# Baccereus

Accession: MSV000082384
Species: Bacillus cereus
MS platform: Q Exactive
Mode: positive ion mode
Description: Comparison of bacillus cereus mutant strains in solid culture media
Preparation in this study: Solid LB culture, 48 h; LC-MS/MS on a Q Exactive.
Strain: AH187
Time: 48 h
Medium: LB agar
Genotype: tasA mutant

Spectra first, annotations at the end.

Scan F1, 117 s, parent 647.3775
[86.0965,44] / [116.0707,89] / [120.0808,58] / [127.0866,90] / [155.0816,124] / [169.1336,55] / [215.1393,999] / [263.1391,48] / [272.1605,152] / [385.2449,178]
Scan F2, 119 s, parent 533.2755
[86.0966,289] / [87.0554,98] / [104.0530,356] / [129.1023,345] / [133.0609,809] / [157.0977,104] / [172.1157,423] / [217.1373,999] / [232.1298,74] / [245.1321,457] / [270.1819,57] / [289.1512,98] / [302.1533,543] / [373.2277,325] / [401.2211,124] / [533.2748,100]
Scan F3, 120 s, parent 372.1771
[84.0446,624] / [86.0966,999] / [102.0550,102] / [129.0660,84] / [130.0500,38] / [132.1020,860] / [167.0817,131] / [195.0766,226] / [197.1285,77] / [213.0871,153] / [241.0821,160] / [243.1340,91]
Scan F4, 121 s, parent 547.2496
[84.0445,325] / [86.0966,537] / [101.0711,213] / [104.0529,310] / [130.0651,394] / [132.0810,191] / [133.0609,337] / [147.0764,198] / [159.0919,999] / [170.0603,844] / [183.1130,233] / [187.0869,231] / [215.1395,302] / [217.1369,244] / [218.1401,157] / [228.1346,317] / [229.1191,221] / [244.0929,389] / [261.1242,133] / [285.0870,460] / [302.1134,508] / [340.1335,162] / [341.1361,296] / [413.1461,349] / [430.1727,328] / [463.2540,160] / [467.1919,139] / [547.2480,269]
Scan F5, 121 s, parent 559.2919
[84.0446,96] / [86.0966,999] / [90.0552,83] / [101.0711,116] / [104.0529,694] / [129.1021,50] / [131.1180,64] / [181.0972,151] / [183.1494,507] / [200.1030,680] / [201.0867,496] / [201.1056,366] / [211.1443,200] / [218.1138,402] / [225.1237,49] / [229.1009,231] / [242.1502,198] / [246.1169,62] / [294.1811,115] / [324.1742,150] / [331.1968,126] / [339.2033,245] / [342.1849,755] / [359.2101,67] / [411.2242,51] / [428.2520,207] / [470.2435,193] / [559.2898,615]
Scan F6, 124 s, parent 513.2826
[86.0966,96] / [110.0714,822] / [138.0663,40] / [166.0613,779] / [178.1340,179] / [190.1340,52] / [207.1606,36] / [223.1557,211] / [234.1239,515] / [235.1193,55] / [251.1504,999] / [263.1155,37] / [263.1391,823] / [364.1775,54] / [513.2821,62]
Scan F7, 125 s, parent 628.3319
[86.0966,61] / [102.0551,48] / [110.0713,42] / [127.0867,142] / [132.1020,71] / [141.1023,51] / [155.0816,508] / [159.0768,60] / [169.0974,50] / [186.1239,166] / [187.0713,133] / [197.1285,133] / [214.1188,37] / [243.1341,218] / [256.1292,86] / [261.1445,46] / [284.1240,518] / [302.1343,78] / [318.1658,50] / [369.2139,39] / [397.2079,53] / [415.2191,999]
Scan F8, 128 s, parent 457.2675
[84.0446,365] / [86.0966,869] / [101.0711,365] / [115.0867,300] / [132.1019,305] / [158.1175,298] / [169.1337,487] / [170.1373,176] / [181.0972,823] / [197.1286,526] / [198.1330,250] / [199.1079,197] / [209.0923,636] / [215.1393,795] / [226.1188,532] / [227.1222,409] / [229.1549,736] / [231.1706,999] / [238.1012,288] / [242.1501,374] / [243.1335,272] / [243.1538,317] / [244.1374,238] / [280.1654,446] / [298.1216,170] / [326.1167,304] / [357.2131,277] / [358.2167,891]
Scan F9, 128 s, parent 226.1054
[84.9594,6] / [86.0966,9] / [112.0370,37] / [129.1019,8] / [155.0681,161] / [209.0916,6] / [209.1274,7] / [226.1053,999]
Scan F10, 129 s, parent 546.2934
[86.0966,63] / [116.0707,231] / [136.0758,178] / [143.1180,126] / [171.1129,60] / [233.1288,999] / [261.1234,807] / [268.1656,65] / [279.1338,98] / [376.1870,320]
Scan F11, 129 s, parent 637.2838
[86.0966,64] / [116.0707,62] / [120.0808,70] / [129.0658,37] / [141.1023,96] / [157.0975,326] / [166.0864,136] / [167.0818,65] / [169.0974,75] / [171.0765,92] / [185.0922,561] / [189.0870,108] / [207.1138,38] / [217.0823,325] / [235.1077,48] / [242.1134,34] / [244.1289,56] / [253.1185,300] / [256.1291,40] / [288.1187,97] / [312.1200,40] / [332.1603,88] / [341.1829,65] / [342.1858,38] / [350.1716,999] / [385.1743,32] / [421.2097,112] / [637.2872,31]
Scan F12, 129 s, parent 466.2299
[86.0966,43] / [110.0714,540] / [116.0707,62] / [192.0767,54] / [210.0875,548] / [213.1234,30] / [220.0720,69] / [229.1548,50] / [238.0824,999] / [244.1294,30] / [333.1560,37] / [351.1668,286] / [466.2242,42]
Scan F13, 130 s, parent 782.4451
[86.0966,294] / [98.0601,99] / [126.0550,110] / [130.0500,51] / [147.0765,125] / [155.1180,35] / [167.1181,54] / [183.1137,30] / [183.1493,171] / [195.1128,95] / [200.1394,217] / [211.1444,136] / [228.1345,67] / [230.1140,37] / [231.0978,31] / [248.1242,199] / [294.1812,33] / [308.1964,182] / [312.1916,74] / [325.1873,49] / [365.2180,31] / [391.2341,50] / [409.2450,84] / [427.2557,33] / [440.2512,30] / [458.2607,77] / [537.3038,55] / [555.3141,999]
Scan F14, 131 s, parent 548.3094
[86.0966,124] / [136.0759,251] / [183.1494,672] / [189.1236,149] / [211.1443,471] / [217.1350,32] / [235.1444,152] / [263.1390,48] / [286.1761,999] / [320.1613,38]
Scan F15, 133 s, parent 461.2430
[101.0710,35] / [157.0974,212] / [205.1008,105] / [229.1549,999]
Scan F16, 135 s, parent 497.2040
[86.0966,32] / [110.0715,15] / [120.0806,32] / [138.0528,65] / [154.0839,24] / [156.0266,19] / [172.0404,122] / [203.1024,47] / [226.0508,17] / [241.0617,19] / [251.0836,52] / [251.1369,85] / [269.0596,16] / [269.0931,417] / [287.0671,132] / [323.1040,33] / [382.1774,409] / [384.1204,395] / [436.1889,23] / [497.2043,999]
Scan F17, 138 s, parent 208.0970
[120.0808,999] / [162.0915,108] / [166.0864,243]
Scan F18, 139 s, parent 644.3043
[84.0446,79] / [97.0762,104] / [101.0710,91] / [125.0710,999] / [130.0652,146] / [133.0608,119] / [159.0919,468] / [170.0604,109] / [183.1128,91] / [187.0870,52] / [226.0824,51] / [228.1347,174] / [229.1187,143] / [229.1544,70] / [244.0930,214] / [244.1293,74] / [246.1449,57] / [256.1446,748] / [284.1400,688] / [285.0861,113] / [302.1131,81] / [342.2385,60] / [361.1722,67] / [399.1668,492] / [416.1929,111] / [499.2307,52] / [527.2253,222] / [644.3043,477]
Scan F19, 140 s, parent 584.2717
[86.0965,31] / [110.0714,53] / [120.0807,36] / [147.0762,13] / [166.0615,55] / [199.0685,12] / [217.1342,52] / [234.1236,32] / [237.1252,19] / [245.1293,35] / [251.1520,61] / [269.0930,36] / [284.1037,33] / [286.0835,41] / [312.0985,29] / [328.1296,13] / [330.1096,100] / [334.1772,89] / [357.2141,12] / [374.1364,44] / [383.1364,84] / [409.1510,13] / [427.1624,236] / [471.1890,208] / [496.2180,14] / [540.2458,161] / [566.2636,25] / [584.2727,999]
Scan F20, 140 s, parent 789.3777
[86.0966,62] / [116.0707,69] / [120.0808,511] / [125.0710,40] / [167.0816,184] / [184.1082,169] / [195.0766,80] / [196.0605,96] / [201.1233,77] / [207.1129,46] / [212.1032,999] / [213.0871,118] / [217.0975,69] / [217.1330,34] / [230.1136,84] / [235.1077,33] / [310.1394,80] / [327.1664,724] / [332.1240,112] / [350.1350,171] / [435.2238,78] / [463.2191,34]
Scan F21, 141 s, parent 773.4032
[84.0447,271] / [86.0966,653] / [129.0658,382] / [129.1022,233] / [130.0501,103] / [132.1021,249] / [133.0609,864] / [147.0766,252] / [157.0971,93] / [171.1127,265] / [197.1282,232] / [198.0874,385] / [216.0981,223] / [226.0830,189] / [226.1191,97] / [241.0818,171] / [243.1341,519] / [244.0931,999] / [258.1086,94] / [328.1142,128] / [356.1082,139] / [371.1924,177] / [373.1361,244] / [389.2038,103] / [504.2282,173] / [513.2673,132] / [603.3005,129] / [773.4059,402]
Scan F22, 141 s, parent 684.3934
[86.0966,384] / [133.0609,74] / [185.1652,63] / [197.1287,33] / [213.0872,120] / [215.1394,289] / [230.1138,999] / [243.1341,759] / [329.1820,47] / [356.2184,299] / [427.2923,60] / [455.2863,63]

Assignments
F1 (647.3775): Ion C32H51N6O8+, likely [M+H]+ of C32H50N6O8; structure open.
Fragment ions: 385.2449 C18H33N4O5+ | 272.1605 C12H22N3O4+ | 263.1391 C14H19N2O3+ | 215.1393 C10H19N2O3+ | 169.1336 C9H17N2O+ | 155.0816 C7H11N2O2+ | 127.0866 C6H11N2O+ | 120.0808 C8H10N+ | 116.0707 C5H10NO2+ | 86.0965 C5H12N+
F2 (533.2755): Ion C22H41N6O7S+, likely [M+H]+ of C22H40N6O7S; structure open.
Fragment ions: 533.2748 precursor | 401.2211 C18H33N4O4S+ | 373.2277 C17H33N4O3S+ | 302.1533 C13H24N3O3S+ | 289.1512 C11H21N4O5+ | 270.1819 C13H24N3O3+ | 232.1298 C9H18N3O4+ | 217.1373 C10H21N2OS+ | 172.1157 C9H18NS+ | 157.0977 C7H13N2O2+ | 133.0609 C4H9N2O3+ | 129.1023 C6H13N2O+ | 104.0530 C4H10NS+ | 87.0554 C3H7N2O+ | 86.0966 C5H12N+
Ranked candidates for C22H40N6O7S [M+H]+: CSCCC(N)C(=O)NC(CC(C)C)C(=O)NCC(=O)NC(C(=O)NC(CC(N)=O)C(=O)O)C(C)C (in silico), p=0.15 | something else, p=0.85
F3 (372.1771): Composition C16H26N3O7+; not identified further. Class: Carboxylic acids and derivatives.
Fragment ions: 243.1340 C11H19N2O4+ | 241.0821 C10H13N2O5+ | 213.0871 C9H13N2O4+ | 197.1285 C10H17N2O2+ | 195.0766 C9H11N2O3+ | 167.0817 C8H11N2O2+ | 132.1020 C6H14NO2+ | 129.0660 C5H9N2O2+ | 102.0550 C4H8NO2+ | 86.0966 C5H12N+ | 84.0446 C4H6NO+
Ranked candidates for C16H27N3O8 [M+H-H2O]+: Glu-Glu-Leu, CC(C)CC(NC(=O)C(CCC(=O)O)NC(=O)C(N)CCC(=O)O)C(=O)O, p=0.10 | Glu-Glu-Ile, CCC(C)C(NC(=O)C(CCC(=O)O)NC(=O)C(N)CCC(=O)O)C(=O)O, p=0.04 | something else, p=0.86
F4 (547.2496): Ion C25H35N6O8+, likely [M+H]+ of C25H34N6O8; structure open.
Fragment ions: 547.2480 precursor | 467.1919 C24H27N4O6+ (loss of CH8N2O2) | 463.2540 C23H35N4O6+ (loss of C2N2O2) | 430.1727 C20H24N5O6+ | 413.1461 C20H21N4O6+ | 341.1361 C16H17N6O3+ | 302.1134 C15H16N3O4+ | 285.0870 C15H13N2O4+ | 261.1242 C14H17N2O3+ | 244.0929 C9H14N3O5+ | 228.1346 C10H18N3O3+ | 218.1401 C11H16N5+ | 215.1395 C10H19N2O3+ | 187.0869 C11H11N2O+ | 183.1130 C9H15N2O2+ | 170.0603 C11H8NO+ | 159.0919 C10H11N2+ | 147.0764 C5H11N2O3+ | 133.0609 C4H9N2O3+ | 132.0810 C9H10N+ | 130.0651 C9H8N+ | 101.0711 C4H9N2O+ | 86.0966 C5H12N+ | 84.0445 C4H6NO+
Ranked candidates for C25H34N6O8 [M+H]+: CC(C)C(NC(=O)C(CCC(N)=O)NC(=O)C(CC(=O)O)NC(=O)C(N)Cc1c[nH]c2ccccc12)C(=O)O (in silico), p=0.22 | something else, p=0.78
F5 (559.2919): Ion C24H43N6O7S+, likely [M+H]+ of C24H42N6O7S; structure open.
Fragment ions: 559.2898 precursor | 470.2435 C21H36N5O5S+ (loss of C3H7NO2) | 411.2242 C19H31N4O6+ | 342.1849 C16H28N3O3S+ | 339.2033 C16H27N4O4+ | 324.1742 C16H26N3O2S+ | 294.1811 C15H24N3O3+ | 246.1169 C11H20NO3S+ | 242.1502 C11H20N3O3+ | 225.1237 C11H17N2O3+ | 218.1138 C8H16N3O4+ | 211.1443 C11H19N2O2+ | 201.1056 C9H17N2OS+ | 201.0867 C8H13N2O4+ | 200.1030 C8H14N3O3+ | 183.1494 C10H19N2O+ | 181.0972 C9H13N2O2+ | 131.1180 C6H15N2O+ | 129.1021 C6H13N2O+ | 104.0529 C4H10NS+ | 101.0711 C4H9N2O+ | 90.0552 C3H8NO2+ | 86.0966 C5H12N+ | 84.0446 C4H6NO+
Ranked candidates for C24H42N6O7S [M+H]+: CCC(C)C(NC(=O)C1CCCN1C(=O)C(N)CCSC)C(=O)NC(CCC(N)=O)C(=O)NC(C)C(=O)O, p=0.29 | CSCCC(N)C(=O)N1CCCC1C(=O)NC(CC(C)C)C(=O)NC(CCC(N)=O)C(=O)NC(C)C(=O)O (in silico), p=0.05 | something else, p=0.66
F6 (513.2826): Ion C26H37N6O5+, likely [M+H]+ of C26H36N6O5; structure open. Class: Polypeptides.
Fragment ions: 513.2821 precursor | 364.1775 C20H22N5O2+ | 263.1391 C14H19N2O3+ | 251.1504 C12H19N4O2+ | 235.1193 C11H15N4O2+ | 234.1239 C12H16N3O2+ | 223.1557 C11H19N4O+ | 190.1340 C11H16N3+ | 178.1340 C10H16N3+ | 166.0613 C7H8N3O2+ | 110.0714 C5H8N3+ | 86.0966 C5H12N+
Ranked candidates for C26H36N6O5 [M+H]+: Angiotensin I/II (5-8), CCC(C)C(N)C(=O)NC(Cc1cnc[nH]1)C(=O)N1CCCC1C(=O)NC(Cc1ccccc1)C(=O)O, p=0.34 | CC(C)CC(N)C(=O)NC(Cc1cnc[nH]1)C(=O)N1CCCC1C(=O)NC(Cc1ccccc1)C(=O)O (in silico), p=0.11 | something else, p=0.55
F7 (628.3319): Ion C27H46N7O10+, likely [M+H]+ of C27H45N7O10; structure open.
Fragment ions: 415.2191 C18H31N4O7+ | 318.1658 C13H24N3O6+ | 302.1343 C12H20N3O6+ | 284.1240 C12H18N3O5+ | 261.1445 C11H21N2O5+ | 256.1292 C11H18N3O4+ | 243.1341 C11H19N2O4+ | 197.1285 C10H17N2O2+ | 187.0713 C7H11N2O4+ | 186.1239 C8H16N3O2+ | 169.0974 C8H13N2O2+ | 159.0768 C6H11N2O3+ | 155.0816 C7H11N2O2+ | 141.1023 C7H13N2O+ | 132.1020 C6H14NO2+ | 127.0867 C6H11N2O+ | 110.0713 C5H8N3+ | 102.0551 C4H8NO2+ | 86.0966 C5H12N+
Ranked candidates for C27H45N7O10 [M+H]+: CCC(C)C(NC(=O)C(CCC(=O)O)NC(=O)CNC(=O)C1CCCN1C(=O)C(NC(=O)C(N)CC(N)=O)C(C)C)C(=O)O (in silico), p=0.08 | CC(C)CC(NC(=O)C(CCC(=O)O)NC(=O)CNC(=O)C1CCCN1C(=O)C(NC(=O)C(N)CC(N)=O)C(C)C)C(=O)O (in silico), p=0.03 | something else, p=0.89
F8 (457.2675): Ion C21H37N4O7+, likely [M+H]+ of C21H36N4O7; structure open.
Fragment ions: 357.2131 C16H29N4O5+ | 280.1654 C14H22N3O3+ | 243.1335 C11H19N2O4+ | 242.1501 C11H20N3O3+ | 231.1706 C11H23N2O3+ | 229.1549 C11H21N2O3+ | 226.1188 C10H16N3O3+ | 215.1393 C10H19N2O3+ | 209.0923 C10H13N2O3+ | 199.1079 C9H15N2O3+ | 197.1286 C10H17N2O2+ | 181.0972 C9H13N2O2+ | 169.1337 C9H17N2O+ | 158.1175 C8H16NO2+ | 132.1019 C6H14NO2+ | 115.0867 C5H11N2O+ | 101.0711 C4H9N2O+ | 86.0966 C5H12N+ | 84.0446 C4H6NO+
Ranked candidates for C21H36N4O7 [M+H]+: CC(C)CC(NC(=O)C(NC(=O)C1CCCN1C(=O)C(N)CCC(=O)O)C(C)C)C(=O)O (in silico), p=0.06 | CCC(C)C(NC(=O)C(NC(=O)C1CCCN1C(=O)C(N)CCC(=O)O)C(C)C)C(=O)O (in silico), p=0.05 | something else, p=0.89
F9 (226.1054): Composition C9H17NNaO4+; not identified further.
Fragment ions: 226.1053 precursor | 155.0681 C6H12NaO3+ (loss of C3H5NO) | 112.0370 C3H7NNaO2+ | 86.0966 C5H12N+
F10 (546.2934): Ion C27H40N5O7+, likely [M+H]+ of C27H39N5O7; structure open.
Fragment ions: 376.1870 C19H26N3O5+ | 279.1338 C14H19N2O4+ | 268.1656 C13H22N3O3+ | 261.1234 C14H17N2O3+ | 233.1288 C13H17N2O2+ | 171.1129 C8H15N2O2+ | 143.1180 C7H15N2O+ | 136.0758 C8H10NO+ | 116.0707 C5H10NO2+ | 86.0966 C5H12N+
Ranked candidates for C27H39N5O7 [M+H]+: CC(N)C(=O)NC(C(=O)N1CCCC1C(=O)NC(Cc1ccc(O)cc1)C(=O)N1CCCC1C(=O)O)C(C)C, p=0.09 | CCC(C)C(NC(=O)CN)C(=O)N1CCCC1C(=O)NC(Cc1ccc(O)cc1)C(=O)N1CCCC1C(=O)O (in silico), p=0.03 | something else, p=0.88
F11 (637.2838): Ion C28H41N6O11+, likely [M+H]+ of C28H40N6O11; structure open.
Fragment ions: 637.2872 precursor | 350.1716 C17H24N3O5+ | 341.1829 C15H25N4O5+ | 332.1603 C17H22N3O4+ | 288.1187 C11H18N3O6+ | 256.1291 C11H18N3O4+ | 253.1185 C12H17N2O4+ | 244.1289 C10H18N3O4+ | 235.1077 C12H15N2O3+ | 217.0823 C8H13N2O5+ | 189.0870 C7H13N2O4+ | 185.0922 C8H13N2O3+ | 171.0765 C7H11N2O3+ | 169.0974 C8H13N2O2+ | 167.0818 C8H11N2O2+ | 166.0864 C9H12NO2+ | 157.0975 C7H13N2O2+ | 141.1023 C7H13N2O+ | 120.0808 C8H10N+ | 116.0707 C5H10NO2+ | 86.0966 C5H12N+
Ranked candidates for C28H40N6O11 [M+H]+: CC(NC(=O)C(CC(=O)O)NC(=O)C(N)C(C)O)C(=O)N1CCCC1C(=O)NC(CO)C(=O)NC(Cc1ccccc1)C(=O)O (in silico), p=0.10 | something else, p=0.90
F12 (466.2299): Ion C21H32N5O7+, likely [M+H]+ of C21H31N5O7; structure open.
Fragment ions: 351.1668 C16H23N4O5+ | 238.0824 C10H12N3O4+ | 229.1548 C11H21N2O3+ | 220.0720 C10H10N3O3+ | 210.0875 C9H12N3O3+ | 192.0767 C9H10N3O2+ | 116.0707 C5H10NO2+ | 110.0714 C5H8N3+ | 86.0966 C5H12N+
Ranked candidates for C21H31N5O7 [M+H]+: CCC(C)C(NC(=O)C(Cc1cnc[nH]1)NC(=O)CCC(=O)O)C(=O)N1CCCC1C(=O)O (in silico), p=0.11 | CC(C)CC(NC(=O)C(Cc1cnc[nH]1)NC(=O)CCC(=O)O)C(=O)N1CCCC1C(=O)O (in silico), p=0.03 | something else, p=0.86
F13 (782.4451): Ion C35H60N9O11+, likely [M+H]+ of C35H59N9O11; structure open.
Fragment ions: 555.3141 C25H43N6O8+ | 325.1873 C15H25N4O4+ | 312.1916 C15H26N3O4+ | 308.1964 C16H26N3O3+ | 248.1242 C9H18N3O5+ | 228.1345 C10H18N3O3+ | 211.1444 C11H19N2O2+ | 200.1394 C9H18N3O2+ | 195.1128 C10H15N2O2+ | 183.1493 C10H19N2O+ | 167.1181 C9H15N2O+ | 147.0765 C5H11N2O3+ | 130.0500 C5H8NO3+ | 126.0550 C6H8NO2+ | 98.0601 C5H8NO+ | 86.0966 C5H12N+
Ranked candidates for C35H59N9O11 [M+H]+: CCC(C)C(NC(=O)C(N)CC(N)=O)C(=O)N1CCCC1C(=O)N1CCCC1C(=O)NC(CC(C)C)C(=O)NC(C(=O)NC(CCC(N)=O)C(=O)O)C(C)O, p=0.43 | something else, p=0.57
F14 (548.3094): Ion C27H42N5O7+, likely [M+H]+ of C27H41N5O7; structure open.
Fragment ions: 286.1761 C13H24N3O4+ | 263.1390 C14H19N2O3+ | 235.1444 C13H19N2O2+ | 211.1443 C11H19N2O2+ | 189.1236 C8H17N2O3+ | 183.1494 C10H19N2O+ | 136.0759 C8H10NO+ | 86.0966 C5H12N+
Ranked candidates for C27H41N5O7 [M+H]+: CC(C)CC(NC(=O)C1CCCN1C(=O)C(NC(=O)C(N)Cc1ccc(O)cc1)C(C)C)C(=O)NCC(=O)O (in silico), p=0.06 | CCC(C)C(NC(=O)C1CCCN1C(=O)C(NC(=O)C(N)Cc1ccc(O)cc1)C(C)C)C(=O)NCC(=O)O (in silico), p=0.05 | something else, p=0.89
F15 (461.2430): Composition C20H37N4O6S+; not identified further.
Fragment ions: 229.1549 C11H21N2O3+ | 157.0974 C7H13N2O2+
F16 (497.2040): Ion C20H34N4NaO7S+, likely [M+Na]+ of C20H34N4O7S; structure open.
Fragment ions: 497.2043 precursor | 436.1889 C19H31N3NaO5S+ (loss of CH3NO2) | 384.1204 C14H23N3NaO6S+ | 382.1774 C16H29N3NaO4S+ | 323.1040 C13H20N2NaO4S+ | 251.1369 C11H20N2NaO3+ | 203.1024 C8H15N2O4+ | 156.0266 C4H7NNaO4+ | 154.0839 C6H13NNaO2+ | 138.0528 C5H9NNaO2+ | 120.0806 C8H10N+ | 86.0966 C5H12N+
Ranked candidates for C20H34N4O7S [M+Na]+: CCC(C)C(NC(=O)C1CCCN1C(=O)C(CCSC)NC(=O)C(N)CC(=O)O)C(=O)O (in silico), p=0.08 | CSCCC(NC(=O)C(N)CC(=O)O)C(=O)N1CCCC1C(=O)NC(CC(C)C)C(=O)O (in silico), p=0.06 | something else, p=0.86
F17 (208.0970): N-acetylphenylalanine, C11H13NO3, [M+H]+, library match (level 2). SMILES CC(=O)NC(Cc1ccccc1)C(=O)O.
Fragment ions: 166.0864 C9H12NO2+ (loss of C2H2O) | 162.0915 C10H12NO+ (loss of CH2O2) | 120.0808 C8H10N+ phenylalanine immonium
F18 (644.3043): Ion C30H42N7O9+, likely [M+H]+ of C30H41N7O9; structure open.
Fragment ions: 644.3043 precursor | 527.2253 C25H31N6O7+ | 499.2307 C24H31N6O6+ | 361.1722 C14H25N4O7+ | 342.2385 C17H32N3O4+ | 302.1131 C15H16N3O4+ | 285.0861 C13H11N5O3+• | 284.1400 C16H18N3O2+ | 256.1446 C15H18N3O+ | 246.1449 C10H20N3O4+ | 244.1293 C10H18N3O4+ | 244.0930 C9H14N3O5+ | 229.1544 C11H21N2O3+ | 229.1187 C10H17N2O4+ | 228.1347 C10H18N3O3+ | 226.0824 C9H12N3O4+ | 187.0870 C11H11N2O+ | 183.1128 C9H15N2O2+ | 170.0604 C11H8NO+ | 159.0919 C10H11N2+ | 133.0608 C4H9N2O3+ | 130.0652 C9H8N+ | 125.0710 C6H9N2O+ | 101.0710 C4H9N2O+ | 97.0762 C5H9N2+ | 84.0446 C4H6NO+
Ranked candidates for C30H41N7O9 [M+H]+: CC(C)C(NC(=O)C(CCC(N)=O)NC(=O)C(CC(=O)O)NC(=O)C(Cc1c[nH]c2ccccc12)NC(=O)C1CCCN1)C(=O)O (in silico), p=0.20 | something else, p=0.80
F19 (584.2717): Ion C24H43N5NaO8S+, likely [M+Na]+ of C24H43N5O8S; structure open.
Fragment ions: 584.2727 precursor | 566.2636 C24H41N5NaO7S+ (loss of H2O) | 540.2458 C22H39N5NaO7S+ (loss of C2H4O) | 471.1890 C18H32N4NaO7S+ | 427.1624 C16H28N4NaO6S+ | 409.1510 C16H26N4NaO5S+ | 383.1364 C14H24N4NaO5S+ | 330.1096 C11H21N3NaO5S+ | 251.1520 C15H20N2Na+ | 237.1252 C15H18NaO+ | 234.1236 C12H16N3O2+ | 217.1342 C13H17N2O+ | 199.0685 C6H12N2NaO4+ | 166.0615 C7H8N3O2+ | 147.0762 C5H11N2O3+ | 120.0807 C8H10N+ | 110.0714 C5H8N3+ | 86.0965 C5H12N+
F20 (789.3777): Ion C36H53N8O12+, likely [M+H]+ of C36H52N8O12; structure open. Class: Polypeptides.
Fragment ions: 332.1240 C16H18N3O5+ | 310.1394 C14H20N3O5+ | 230.1136 C9H16N3O4+ | 217.0975 C12H13N2O2+ | 213.0871 C9H13N2O4+ | 212.1032 C9H14N3O3+ | 207.1129 C11H15N2O2+ | 201.1233 C9H17N2O3+ | 196.0605 C9H10NO4+ | 195.0766 C9H11N2O3+ | 184.1082 C8H14N3O2+ | 167.0816 C8H11N2O2+ | 125.0710 C6H9N2O+ | 120.0808 C8H10N+ | 116.0707 C5H10NO2+ | 86.0966 C5H12N+
F21 (773.4032): Ion C33H57N8O13+, likely [M+H]+ of C33H56N8O13; structure open.
Fragment ions: 773.4059 precursor | 328.1142 C13H18N3O7+ | 258.1086 C10H16N3O5+ | 244.0931 C9H14N3O5+ | 243.1341 C11H19N2O4+ | 241.0818 C10H13N2O5+ | 226.1191 C10H16N3O3+ | 216.0981 C8H14N3O4+ | 198.0874 C8H12N3O3+ | 197.1282 C10H17N2O2+ | 171.1127 C8H15N2O2+ | 157.0971 C7H13N2O2+ | 147.0766 C5H11N2O3+ | 133.0609 C4H9N2O3+ | 132.1021 C6H14NO2+ | 130.0501 C5H8NO3+ | 129.1022 C6H13N2O+ | 129.0658 C5H9N2O2+ | 86.0966 C5H12N+ | 84.0447 C4H6NO+
F22 (684.3934): Ion C31H54N7O10+, likely [M+H]+ of C31H53N7O10; structure open.
Fragment ions: 427.2923 C21H39N4O5+ | 243.1341 C11H19N2O4+ | 230.1138 C9H16N3O4+ | 215.1394 C10H19N2O3+ | 213.0872 C9H13N2O4+ | 185.1652 C10H21N2O+ | 133.0609 C4H9N2O3+ | 86.0966 C5H12N+
